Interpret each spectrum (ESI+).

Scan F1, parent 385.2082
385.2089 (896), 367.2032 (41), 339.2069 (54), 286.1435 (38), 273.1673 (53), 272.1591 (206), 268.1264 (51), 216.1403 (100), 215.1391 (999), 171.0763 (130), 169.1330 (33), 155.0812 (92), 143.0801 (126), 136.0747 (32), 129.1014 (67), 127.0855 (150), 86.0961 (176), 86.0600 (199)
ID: Likely formula C17H28N4O6 ([M+H]+, ion C17H29N4O6+). Observed at 0.7 min.
Chance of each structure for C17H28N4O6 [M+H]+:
- CC(C)C(NC(=O)C1CCCN1C(=O)CNC(=O)C1CC(O)CN1)C(=O)O (in silico) 0.21
- other 0.79
Annotated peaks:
- m/z 385.2089 C17H29N4O6+ precursor
- m/z 272.1591 C12H22N3O4+
- m/z 268.1264 C12H18N3O4+
- m/z 215.1391 C10H19N2O3+
- m/z 171.0763 C7H11N2O3+
- m/z 155.0812 C7H11N2O2+
- m/z 143.0801 C6H11N2O2+
- m/z 127.0855 C6H11N2O+
- m/z 86.0961 C5H12N+
- m/z 86.0600 C4H8NO+

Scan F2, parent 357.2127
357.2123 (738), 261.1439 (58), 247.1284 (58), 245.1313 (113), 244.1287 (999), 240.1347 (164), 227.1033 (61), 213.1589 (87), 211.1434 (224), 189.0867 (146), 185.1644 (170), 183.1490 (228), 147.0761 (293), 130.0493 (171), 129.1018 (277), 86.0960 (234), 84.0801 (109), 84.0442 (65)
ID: Likely formula C16H28N4O5 ([M+H]+, ion C16H29N4O5+). Observed at 0.6 min.
Chance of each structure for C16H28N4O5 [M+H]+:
- Leu-Pro-Gln, CC(C)CC(N)C(=O)N1CCCC1C(=O)NC(CCC(N)=O)C(=O)O 0.19
- Ile-Pro-Gln, CCC(C)C(N)C(=O)N1CCCC1C(=O)NC(CCC(N)=O)C(=O)O 0.15
- other 0.66
Annotated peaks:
- m/z 357.2123 C16H29N4O5+ precursor
- m/z 261.1439 C11H21N2O5+ loss of C5H8N2
- m/z 247.1284 C10H19N2O5+
- m/z 244.1287 C10H18N3O4+
- m/z 240.1347 C11H18N3O3+
- m/z 227.1033 C10H15N2O4+
- m/z 213.1589 C11H21N2O2+
- m/z 211.1434 C11H19N2O2+
- m/z 189.0867 C7H13N2O4+
- m/z 185.1644 C10H21N2O+
- m/z 183.1490 C10H19N2O+
- m/z 147.0761 C5H11N2O3+
- m/z 130.0493 C5H8NO3+
- m/z 86.0960 C5H12N+
- m/z 84.0801 C5H10N+
- m/z 84.0442 C4H6NO+

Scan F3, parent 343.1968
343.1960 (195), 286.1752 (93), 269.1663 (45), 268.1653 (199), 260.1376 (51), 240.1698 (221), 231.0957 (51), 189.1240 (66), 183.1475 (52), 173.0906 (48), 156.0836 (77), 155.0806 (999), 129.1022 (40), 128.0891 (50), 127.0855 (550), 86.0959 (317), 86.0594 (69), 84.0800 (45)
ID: Likely formula C15H26N4O5 ([M+H]+, ion C15H27N4O5+). Observed at 0.8 min.
Chance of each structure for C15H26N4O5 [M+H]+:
- CC(C)CC(NC(=O)C1CCCN1C(=O)CN)C(=O)NCC(=O)O (in silico) 0.11
- other 0.89
Annotated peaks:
- m/z 343.1960 C15H27N4O5+ precursor
- m/z 286.1752 C13H24N3O4+ loss of C2H3NO
- m/z 268.1653 C13H22N3O3+ loss of C2H5NO2
- m/z 260.1376 C14H18N3O2+ loss of CH9NO3
- m/z 240.1698 C12H22N3O2+
- m/z 231.0957 C9H15N2O5+
- m/z 189.1240 C8H17N2O3+
- m/z 183.1475 C10H19N2O+
- m/z 173.0906 C7H13N2O3+
- m/z 155.0806 C7H11N2O2+
- m/z 127.0855 C6H11N2O+
- m/z 86.0959 C5H12N+
- m/z 86.0594 C4H8NO+
- m/z 84.0800 C5H10N+

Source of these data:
Study organism: Homo sapiens
Acquired on: maXis
Extract: SPE, 100% methanol elution
Medium: brain heart infusion broth
Material: culture supernatant
Method: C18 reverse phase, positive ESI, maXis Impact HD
Setting: aerobic
Strain: Escherichia coli MS 124-1
Data set: HMP cultures full set
